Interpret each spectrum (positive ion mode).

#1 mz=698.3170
126.0550:5[C6H8NO2+] 138.0538:6 148.0048:18 186.0770:7[C8H12NO4+] 204.0890:11[C8H14NO5+] 253.1594:5 335.2345:11[C22H32NaO+] 337.2557:7 353.2523:7 393.2409:18 409.2361:9 411.2519:74 412.2546:16 460.2594:5 461.2566:9 462.2651:9 478.2615:6 479.2579:7 481.2629:6 500.2502:9 501.2474:6 518.2579:33[C26H41NNaO6S+ (loss of C6H12O6)] 519.2510:12 520.2571:5 536.2664:93[C26H43NNaO7S+ (loss of C6H10O5)] 537.2759:26 538.2722:13 552.2256:8[C25H39NNaO9S+ (loss of C7H14O3)] 554.2612:8 571.2632:5 573.3038:45 574.3001:11 609.1899:6 680.3156:5[C32H51NNaO11S+ (loss of H2O)] 695.2502:5 698.3149:100[C32H53NNaO12S+ (precursor)]
-> Ion C32H53NNaO12S+, likely [M+Na]+ of C32H53NO12S; structure open. Likely class: Steroids and steroid derivatives. Confidence 0.95. RT = 4.1 min

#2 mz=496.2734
97.0648:16[C6H9O+] 126.0225:63[C2H8NO3S+] 133.1022:10[C10H13+] 137.0971:9[C9H13O+] 145.1024:12[C11H13+] 147.1180:15[C11H15+] 157.1019:18[C12H13+] 159.1178:28[C12H15+] 163.1127:13[C11H15O+] 171.1180:13[C13H15+] 173.1342:13[C13H17+] 175.1128:20[C12H15O+] 177.1288:37[C12H17O+] 183.1183:9[C14H15+] 185.1337:10[C14H17+] 189.1283:12[C13H17O+] 197.1338:11[C15H17+] 208.0651:24[C7H14NO4S+] 211.1493:21[C16H19+] 215.1447:17[C15H19O+] 217.1600:12[C15H21O+] 225.1651:10[C17H21+] 227.1449:9 229.1606:19 239.1805:10[C18H23+] 257.1913:10[C18H25O+] 317.2278:22 335.2382:94 336.2416:25 353.2488:100 354.2528:27 371.2592:12 460.2523:32[C26H38NO4S+ (loss of 2 H2O)] 461.2548:12 478.2627:47[C26H40NO5S+ (loss of H2O)] 479.2656:15
-> Composition C26H42NO6S+; not identified further. Likely class: Steroids and steroid derivatives. Confidence 1.00. RT = 4.2 min

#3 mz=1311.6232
97.0281:5[C5H5O2+] 109.0274:6[C6H5O2+] 127.0392:15[C6H7O3+] 141.0180:7[C6H5O4+] 145.0495:24[C6H9O4+] 159.0291:7[C6H7O5+] 163.0618:25[C6H11O5+] 169.0503:14[C8H9O4+] 177.0422:5 187.0617:35[C8H11O5+] 205.0723:100[C8H13O6+] 206.0753:11 219.1757:6[C15H23O+] 223.0634:6[C11H11O5+] 241.0717:10[C11H13O6+] 247.0821:7[C10H15O7+] 283.0833:5[C13H15O7+] 301.0941:7[C13H17O8+] 319.1032:9[C13H19O9+] 321.0823:6[C12H17O10+] 337.1140:11[C13H21O10+] 339.0946:4[C12H19O11+] 403.3389:6[C30H43+] 409.3466:4[C29H45O+] 421.3475:38[C30H45O+] 422.3538:15 423.3612:4[C30H47O+] 439.3581:52[C30H47O2+] 440.3629:14 457.3694:38[C30H49O3+] 458.3718:12 571.3926:4 597.3840:10 615.3890:11 633.4001:5
-> Composition C61H99O30+; not identified further. Likely class: Organooxygen compounds. Confidence 0.98. RT = 4.0 min

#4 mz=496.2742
97.0649:11[C6H9O+] 126.0221:66[C2H8NO3S+] 133.1020:9[C10H13+] 135.1178:7[C10H15+] 145.1015:12[C11H13+] 147.1169:10[C11H15+] 149.0962:9[C10H13O+] 157.1021:20[C12H13+] 159.1190:18[C12H15+] 161.0971:8[C11H13O+] 171.1177:10[C13H15+] 175.1137:18[C12H15O+] 177.1284:27[C12H17O+] 185.1337:8[C14H17+] 189.1282:8[C13H17O+] 197.1334:9[C15H17+] 199.1492:7[C15H19+] 208.0658:26[C7H14NO4S+] 209.1344:11 211.1496:17[C16H19+] 213.1654:9[C16H21+] 215.1423:8[C15H19O+] 217.1593:10[C15H21O+] 227.1430:11[C16H19O+] 229.1601:13[C16H21O+] 277.1976:8[C18H29S+] 317.2255:18[C24H29+ (loss of C2H13NO6S)] 335.2379:97[C24H31O+ (loss of C2H11NO5S)] 336.2420:24 353.2494:100 354.2515:27 371.2589:11 460.2516:39[C26H38NO4S+ (loss of 2 H2O)] 461.2553:13 478.2624:56[C26H40NO5S+ (loss of H2O)] 479.2639:21
-> Composition C26H42NO6S+; not identified further. Likely class: Steroids and steroid derivatives. Confidence 1.00. RT = 4.2 min

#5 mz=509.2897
85.0279:22[C4H5O2+] 95.0858:5[C7H11+] 121.1005:7[C9H13+] 126.0220:55[C2H8NO3S+] 139.1115:7[C9H15O+] 144.1018:14[C7H14NO2+] 177.1652:15[C13H21+] 187.1497:7[C14H19+] 195.1755:12[C13H23O+] 199.1497:7[C15H19+] 209.1322:6 223.1718:5[C14H23O2+] 227.1446:12[C16H19O+] 235.1496:4 241.1812:18[C14H25O3+] 253.1597:6 259.1921:27[C14H27O4+] 293.1939:4 297.2070:11[C17H29O4+] 317.2301:10 325.2055:8 330.1770:18[C16H28NO4S+ (loss of C7H17NO4)] 335.2370:30[C16H35N2O3S+ (loss of C7H10O5)] 343.2124:5 348.1862:12[C16H30NO5S+ (loss of C7H15NO3)] 353.2500:10 383.2928:12[C21H39N2O4+ (loss of C2H6O4S)] 384.2759:97[C21H38NO5+ (loss of C2H7NO3S)] 385.2809:23 460.2543:14 472.2708:4 478.2655:10 509.2892:100[C23H45N2O8S+ (precursor)]
-> Ion C23H45N2O8S+, likely [M+H]+ of C23H44N2O8S; structure open. Likely class: Fatty Acyls. Confidence 0.91. RT = 4.1 min.
Candidates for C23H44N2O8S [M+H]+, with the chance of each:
  C[N+](C)(C)CC(CC(=O)[O-])OC(=O)CCCCCCCCCCCCC(=O)NCCS(=O)(=O)O (in silico): 21%
  none of these: 79%

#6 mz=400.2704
79.0542:7[C6H7+] 81.0681:14 85.0282:37[C4H5O2+] 85.0667:5[C5H9O+] 91.0547:15[C7H7+] 93.0704:14[C7H9+] 95.0863:29[C7H11+] 97.0632:12 97.1020:7[C7H13+] 99.0811:6[C6H11O+] 105.0700:15[C8H9+] 107.0858:33[C8H11+] 109.1020:5[C8H13+] 111.0803:5[C7H11O+] 113.0965:5[C7H13O+] 119.0858:11[C9H11+] 120.0842:6 121.1019:52[C9H13+] 133.1025:20[C10H13+] 135.1184:8[C10H15+] 139.1138:16[C9H15O+] 144.1022:24[C7H14NO2+] 145.1022:7[C11H13+] 161.1335:92[C12H17+] 162.1386:17 163.1495:54[C12H19+] 164.1513:8 175.1479:8[C13H19+] 179.1447:19[C12H19O+] 181.1604:7[C12H21O+] 197.1541:28[C12H21O2+] 198.1553:5 205.1599:5[C14H21O+ (loss of C7H17NO5)] 221.1588:6 232.1191:10[C10H18NO5+ (loss of C11H20O)] 400.2704:100[C21H38NO6+ (precursor)]
-> Lipid: CAR 14:2;O2 (C21H37NO6, [M+H]+). RT = 4.0 min

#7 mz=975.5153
127.0394:6[C6H7O3+] 141.0190:29[C6H5O4+] 145.0517:13[C6H9O4+] 149.1340:5[C11H17+] 159.0302:12[C6H7O5+] 163.0612:41[C6H11O5+] 177.0438:5 177.1636:6[C13H21+] 187.0596:5[C8H11O5+] 189.1635:6[C14H21+] 195.1750:5[C13H23O+] 219.1747:8[C15H23O+] 233.1907:8[C16H25O+] 245.1906:5[C17H25O+] 263.2069:8 321.0846:7[C12H17O10+] 325.1154:5[C12H21O10+] 327.2784:5 331.2634:8[C22H35O2+] 339.0944:9[C12H19O11+] 381.3143:10[C27H41O+] 421.3482:47[C30H45O+] 422.3540:12 427.3602:5[C29H47O2+] 439.3568:100[C30H47O2+] 440.3591:28 441.3583:5 457.3681:97[C30H49O3+] 458.3729:37 459.3733:6 464.2856:20 504.2787:7 597.3843:6 615.3904:17[C36H55O8+] 616.3940:7 633.3994:8[C36H57O9+]
-> Ion C48H79O20+, likely [M+H]+ of C48H78O20; structure open. Confidence 0.93. RT = 4.3 min

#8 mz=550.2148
86.0986:1[C5H12N+] 121.1021:2 126.0234:2 148.0059:8 159.0804:1 208.0651:1 241.1629:1 247.1186:1 281.1940:1 333.2191:2 335.2440:2 373.2256:1 391.2242:1 392.2333:1 409.2376:5 410.2383:2 411.2532:1 426.2846:1 428.3011:1 429.2850:1 460.2525:2 467.3167:1 478.2653:1 498.2304:2 499.2405:2 500.2257:1 514.2002:2 516.2316:1 518.2202:2 519.2365:2 532.2070:13 533.2153:4 534.2380:4 536.2375:4 543.2251:1 550.2147:100[C27H30FN7O3P+ (precursor)]
-> Precursor ion composition C27H30FN7O3P+; no structure assigned. RT = 4.0 min

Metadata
Source: Acinonyx jubatus
Acquired on: maXis
This injection: method: C18 UHPLC, maXis Q-TOF, positive mode; treatment: beef-only diet; material: feces; extract: 50% methanol
Study: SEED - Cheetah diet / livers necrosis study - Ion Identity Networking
